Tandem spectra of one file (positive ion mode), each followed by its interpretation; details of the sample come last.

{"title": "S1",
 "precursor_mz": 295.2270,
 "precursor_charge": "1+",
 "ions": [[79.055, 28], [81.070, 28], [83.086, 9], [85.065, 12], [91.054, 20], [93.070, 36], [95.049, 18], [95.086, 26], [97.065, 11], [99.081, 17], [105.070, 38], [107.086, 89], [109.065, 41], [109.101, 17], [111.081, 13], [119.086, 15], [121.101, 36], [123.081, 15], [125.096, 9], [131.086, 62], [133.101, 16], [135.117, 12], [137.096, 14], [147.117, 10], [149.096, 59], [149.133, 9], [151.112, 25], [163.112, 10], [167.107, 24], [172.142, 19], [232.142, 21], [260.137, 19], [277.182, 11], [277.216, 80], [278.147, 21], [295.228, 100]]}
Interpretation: The ion is C18H31O3+. Retention 9.1 min.
Peak assignments: m/z 79.055 C6H7+; m/z 81.070 C6H9+; m/z 83.086 C6H11+; m/z 85.065 C5H9O+; m/z 91.054 C7H7+; m/z 93.070 C7H9+; m/z 95.049 C6H7O+; m/z 95.086 C7H11+; m/z 97.065 C6H9O+ (loss of C12H22O2); m/z 99.081 C6H11O+ (loss of C12H20O2); m/z 105.070 C8H9+ (loss of C10H22O3); m/z 107.086 C8H11+ (loss of C10H20O3); m/z 109.065 C7H9O+ (loss of C11H22O2); m/z 109.101 C8H13+ (loss of C10H18O3); m/z 111.081 C7H11O+ (loss of C11H20O2); m/z 119.086 C9H11+ (loss of C9H20O3); m/z 121.101 C9H13+ (loss of C9H18O3); m/z 123.081 C8H11O+ (loss of C10H20O2); m/z 125.096 C8H13O+ (loss of C10H18O2); m/z 131.086 C10H11+ (loss of C8H20O3); m/z 133.101 C10H13+ (loss of C8H18O3); m/z 135.117 C10H15+ (loss of C8H16O3); m/z 137.096 C9H13O+ (loss of C9H18O2); m/z 147.117 C11H15+ (loss of C7H16O3); m/z 149.096 C10H13O+ (loss of C8H18O2); m/z 149.133 C11H17+ (loss of C7H14O3); m/z 151.112 C10H15O+ (loss of C8H16O2); m/z 163.112 C11H15O+ (loss of C7H16O2); m/z 167.107 C10H15O2+ (loss of C8H16O); m/z 277.216 C18H29O2+ (loss of H2O); m/z 295.228 C18H31O3+ (precursor)

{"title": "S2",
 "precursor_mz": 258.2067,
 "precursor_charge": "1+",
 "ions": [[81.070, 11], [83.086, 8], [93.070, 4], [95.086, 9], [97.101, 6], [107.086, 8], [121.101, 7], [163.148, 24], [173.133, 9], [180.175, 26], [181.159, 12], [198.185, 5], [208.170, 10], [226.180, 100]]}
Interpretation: Likely formula C14H27NO3 ([M+H]+, ion C14H28NO3+). Likely class: Fatty Acyls. Retention 9.1 min.
Peak assignments: m/z 81.070 C6H9+ (loss of C8H19NO3); m/z 83.086 C6H11+ (loss of C8H17NO3); m/z 93.070 C7H9+ (loss of C7H19NO3); m/z 95.086 C7H11+ (loss of C7H17NO3); m/z 97.101 C7H13+ (loss of C7H15NO3); m/z 107.086 C8H11+ (loss of C6H17NO3); m/z 121.101 C9H13+ (loss of C5H15NO3); m/z 163.148 C12H19+ (loss of C2H9NO3); m/z 173.133 C13H17+ (loss of CH11NO3); m/z 180.175 C12H22N+ (loss of C2H6O3); m/z 181.159 C12H21O+ (loss of C2H7NO2); m/z 198.185 C12H24NO+ (loss of C2H4O2); m/z 208.170 C13H22NO+ (loss of CH6O2); m/z 226.180 C13H24NO2+ (loss of CH4O)
Possible structures for C14H27NO3 [M+H]+ (probability): 9% COC(=O)CCCCCCCCCCCC(N)=O (in silico); 3% 14-amino-14-oxotetradecanoic acid, NC(=O)CCCCCCCCCCCCC(=O)O (in silico); 88% none of these

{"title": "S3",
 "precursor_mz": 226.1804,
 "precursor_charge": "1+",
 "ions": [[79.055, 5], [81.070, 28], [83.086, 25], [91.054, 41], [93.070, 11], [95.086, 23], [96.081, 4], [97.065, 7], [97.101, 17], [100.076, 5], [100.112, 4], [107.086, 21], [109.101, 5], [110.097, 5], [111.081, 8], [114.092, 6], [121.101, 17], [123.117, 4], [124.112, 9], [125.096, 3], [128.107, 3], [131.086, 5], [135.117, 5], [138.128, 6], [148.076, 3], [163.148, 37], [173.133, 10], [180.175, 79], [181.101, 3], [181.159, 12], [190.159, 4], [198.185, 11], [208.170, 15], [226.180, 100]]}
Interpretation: Level 3: related to the [M+H-H2O]+ ion of Brassylic acid, O=C(O)CCCCCCCCCCCC(=O)O, with +HN -O (-0.9840 Da). Ion formula C13H24NO2+. Probably O replaced by NH (such as acid to amide); the site is not known. Treat the relationship as a lead only. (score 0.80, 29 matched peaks) Possibly an in-source product of S2. Retention 9.2 min.
Peak assignments: m/z 79.055 C6H7+ (loss of C7H17NO2); m/z 81.070 C6H9+ (loss of C7H15NO2); m/z 83.086 C6H11+ (loss of C7H13NO2); m/z 91.054 C7H7+ (loss of C6H17NO2); m/z 93.070 C7H9+ (loss of C6H15NO2); m/z 95.086 C7H11+ (loss of C6H13NO2); m/z 96.081 C6H10N+ (loss of C7H14O2); m/z 97.065 C6H9O+ (loss of C7H15NO); m/z 97.101 C7H13+ (loss of C6H11NO2); m/z 100.076 C5H10NO+ (loss of C8H14O); m/z 107.086 C8H11+ (loss of C5H13NO2); m/z 109.101 C8H13+ (loss of C5H11NO2); m/z 110.097 C7H12N+ (loss of C6H12O2); m/z 111.081 C7H11O+ (loss of C6H13NO); m/z 114.092 C6H12NO+ (loss of C7H12O); m/z 121.101 C9H13+ (loss of C4H11NO2); m/z 123.117 C9H15+ (loss of C4H9NO2); m/z 124.112 C8H14N+ (loss of C5H10O2); m/z 125.096 C8H13O+ (loss of C5H11NO); m/z 128.107 C7H14NO+ (loss of C6H10O); m/z 131.086 C10H11+ (loss of C3H13NO2); m/z 135.117 C10H15+ (loss of C3H9NO2); m/z 138.128 C9H16N+ (loss of C4H8O2); m/z 163.148 C12H19+ (loss of CH5NO2); m/z 173.133 C13H17+ (loss of 2 H2O + NH3); m/z 180.175 C12H22N+ (loss of CH2O2); m/z 181.159 C12H21O+ (loss of CH3NO); m/z 190.159 C13H20N+ (loss of 2 H2O); m/z 208.170 C13H22NO+ (loss of H2O); m/z 226.180 C13H24NO2+ (precursor)

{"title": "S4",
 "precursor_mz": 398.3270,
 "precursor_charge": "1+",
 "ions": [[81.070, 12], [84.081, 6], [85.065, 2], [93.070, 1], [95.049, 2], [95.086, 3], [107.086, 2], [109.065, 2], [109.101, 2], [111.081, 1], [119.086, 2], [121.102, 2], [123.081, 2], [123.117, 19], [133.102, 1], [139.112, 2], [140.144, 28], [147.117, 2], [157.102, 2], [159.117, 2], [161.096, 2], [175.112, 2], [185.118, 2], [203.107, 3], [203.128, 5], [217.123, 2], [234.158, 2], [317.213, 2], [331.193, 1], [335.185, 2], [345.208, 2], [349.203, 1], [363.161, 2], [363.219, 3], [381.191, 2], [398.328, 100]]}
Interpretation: The ion is C23H44NO4+. Likely class: Fatty Acyls. Retention 9.2 min.
Peak assignments: m/z 81.070 C6H9+; m/z 84.081 C5H10N+; m/z 85.065 C5H9O+; m/z 93.070 C7H9+; m/z 95.049 C6H7O+; m/z 95.086 C7H11+; m/z 107.086 C8H11+; m/z 109.065 C7H9O+; m/z 109.101 C8H13+; m/z 111.081 C7H11O+; m/z 119.086 C9H11+; m/z 121.102 C9H13+; m/z 123.081 C8H11O+; m/z 123.117 C9H15+; m/z 133.102 C10H13+; m/z 139.112 C9H15O+; m/z 140.144 C9H18N+; m/z 147.117 C11H15+; m/z 157.102 C12H13+; m/z 159.117 C12H15+; m/z 161.096 C11H13O+; m/z 175.112 C12H15O+; m/z 185.118 C10H17O3+; m/z 203.107 C13H15O2+ (loss of C10H29NO2); m/z 203.128 C10H19O4+ (loss of C13H25N); m/z 217.123 C14H17O2+ (loss of C9H27NO2); m/z 398.328 C23H44NO4+ (precursor)

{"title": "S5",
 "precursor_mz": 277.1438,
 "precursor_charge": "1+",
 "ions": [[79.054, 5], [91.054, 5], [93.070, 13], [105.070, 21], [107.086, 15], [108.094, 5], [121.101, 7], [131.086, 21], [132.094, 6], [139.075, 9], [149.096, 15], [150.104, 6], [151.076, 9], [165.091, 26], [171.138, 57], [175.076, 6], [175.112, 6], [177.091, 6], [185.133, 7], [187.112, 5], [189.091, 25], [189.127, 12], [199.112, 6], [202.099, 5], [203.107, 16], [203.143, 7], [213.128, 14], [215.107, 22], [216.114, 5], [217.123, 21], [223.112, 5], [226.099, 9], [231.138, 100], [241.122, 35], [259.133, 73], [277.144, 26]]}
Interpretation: The ion is C16H21O4+. Retention 9.2 min.
Peak assignments: m/z 79.054 C6H7+ (loss of C10H14O4); m/z 91.054 C7H7+ (loss of C9H14O4); m/z 93.070 C7H9+ (loss of C9H12O4); m/z 105.070 C8H9+ (loss of C8H12O4); m/z 107.086 C8H11+ (loss of C8H10O4); m/z 121.101 C9H13+ (loss of C7H8O4); m/z 131.086 C10H11+ (loss of C6H10O4); m/z 139.075 C8H11O2+ (loss of C8H10O2); m/z 149.096 C10H13O+ (loss of C6H8O3); m/z 151.076 C9H11O2+ (loss of C7H10O2); m/z 165.091 C10H13O2+ (loss of C6H8O2); m/z 175.076 C11H11O2+ (loss of C5H10O2); m/z 175.112 C12H15O+ (loss of C4H6O3); m/z 177.091 C11H13O2+ (loss of C5H8O2); m/z 185.133 C14H17+ (loss of C2H4O4); m/z 187.112 C13H15O+ (loss of C3H6O3); m/z 189.091 C12H13O2+ (loss of C4H8O2); m/z 189.127 C13H17O+ (loss of C3H4O3); m/z 199.112 C14H15O+ (loss of C2H6O3); m/z 203.107 C13H15O2+ (loss of C3H6O2); m/z 203.143 C14H19O+ (loss of C2H2O3); m/z 213.128 C15H17O+ (loss of CH2O2 + H2O); m/z 215.107 C14H15O2+ (loss of C2H6O2); m/z 217.123 C14H17O2+ (loss of C2H4O2); m/z 223.112 C16H15O+ (loss of 3 H2O); m/z 231.138 C15H19O2+ (loss of CH2O2); m/z 241.122 C16H17O2+ (loss of 2 H2O); m/z 259.133 C16H19O3+ (loss of H2O); m/z 277.144 C16H21O4+ (precursor)

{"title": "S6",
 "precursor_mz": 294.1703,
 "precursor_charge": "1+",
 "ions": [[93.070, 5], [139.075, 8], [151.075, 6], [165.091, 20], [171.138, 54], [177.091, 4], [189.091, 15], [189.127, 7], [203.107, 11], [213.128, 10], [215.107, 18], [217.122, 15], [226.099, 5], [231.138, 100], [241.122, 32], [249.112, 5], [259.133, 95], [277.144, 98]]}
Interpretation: Likely formula C16H20O4 ([M+NH4]+, ion C16H24NO4+). Retention 9.2 min.
Peak assignments: m/z 93.070 C7H9+; m/z 139.075 C8H11O2+ (loss of C8H13NO2); m/z 151.075 C9H11O2+ (loss of C7H13NO2); m/z 165.091 C10H13O2+ (loss of C6H11NO2); m/z 171.138 C10H19O2+ (loss of C6H5NO2); m/z 177.091 C11H13O2+ (loss of C5H11NO2); m/z 189.091 C12H13O2+ (loss of C4H11NO2); m/z 189.127 C13H17O+ (loss of C3H7NO3); m/z 203.107 C13H15O2+ (loss of C3H9NO2); m/z 213.128 C15H17O+ (loss of CH7NO3); m/z 215.107 C14H15O2+ (loss of C2H9NO2); m/z 217.122 C14H17O2+ (loss of C2H7NO2); m/z 231.138 C15H19O2+ (loss of CH5NO2); m/z 241.122 C16H17O2+ (loss of 2 H2O + NH3); m/z 249.112 C14H17O4+ (loss of C2H7N); m/z 259.133 C16H19O3+ (loss of H2O + NH3); m/z 277.144 C16H21O4+ (loss of NH3)
Possible structures for C16H20O4 [M+NH4]+ (probability): 24% CC1=C(C)C(=O)C(CCC2(C)CCC(=O)O2)=C(C)C1=O; 16% CC(=CCC1=C(C)C(=O)C(C)=C(C)C1=O)CCC(=O)O; 60% none of these

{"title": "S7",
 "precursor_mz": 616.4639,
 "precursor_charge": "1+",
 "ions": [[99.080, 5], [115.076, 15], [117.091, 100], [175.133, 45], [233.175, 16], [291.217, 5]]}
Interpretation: PPG (10), CC(O)COC(C)COC(C)COC(C)COC(C)COC(C)COC(C)COC(C)COC(C)COC(C)CO or a close isomer (C30H62O11, [M+NH4]+). Likely class: Organooxygen compounds. Retention 9.2 min.
Peak assignments: m/z 99.080 C6H11O+; m/z 115.076 C6H11O2+; m/z 117.091 C6H13O2+; m/z 175.133 C9H19O3+; m/z 233.175 C12H25O4+; m/z 291.217 C15H31O5+
Possible structures for C30H62O11 [M+NH4]+ (probability): 48% PPG (10), CC(O)COC(C)COC(C)COC(C)COC(C)COC(C)COC(C)COC(C)COC(C)COC(C)CO; 10% CC(O)COC(C)COC(C)COC(C)COC(C)COCC(C)OCC(C)OCC(C)OCC(C)OCC(C)O; 42% none of these

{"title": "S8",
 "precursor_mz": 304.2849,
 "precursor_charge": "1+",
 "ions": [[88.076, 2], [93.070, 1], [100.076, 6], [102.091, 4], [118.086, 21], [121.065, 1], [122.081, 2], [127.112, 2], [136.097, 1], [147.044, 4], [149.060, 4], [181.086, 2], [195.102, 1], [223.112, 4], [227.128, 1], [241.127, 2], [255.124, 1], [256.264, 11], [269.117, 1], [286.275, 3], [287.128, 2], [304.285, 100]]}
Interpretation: The ion is C17H38NO3+. Retention 9.2 min.
Peak assignments: m/z 93.070 C7H9+; m/z 127.112 C8H15O+ (loss of C9H23NO2); m/z 256.264 C16H34NO+ (loss of CH4O2); m/z 286.275 C17H36NO2+ (loss of H2O); m/z 304.285 C17H38NO3+ (precursor)

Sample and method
Source given for the study: environmental samples
Acquired on: Q Exactive
Preparation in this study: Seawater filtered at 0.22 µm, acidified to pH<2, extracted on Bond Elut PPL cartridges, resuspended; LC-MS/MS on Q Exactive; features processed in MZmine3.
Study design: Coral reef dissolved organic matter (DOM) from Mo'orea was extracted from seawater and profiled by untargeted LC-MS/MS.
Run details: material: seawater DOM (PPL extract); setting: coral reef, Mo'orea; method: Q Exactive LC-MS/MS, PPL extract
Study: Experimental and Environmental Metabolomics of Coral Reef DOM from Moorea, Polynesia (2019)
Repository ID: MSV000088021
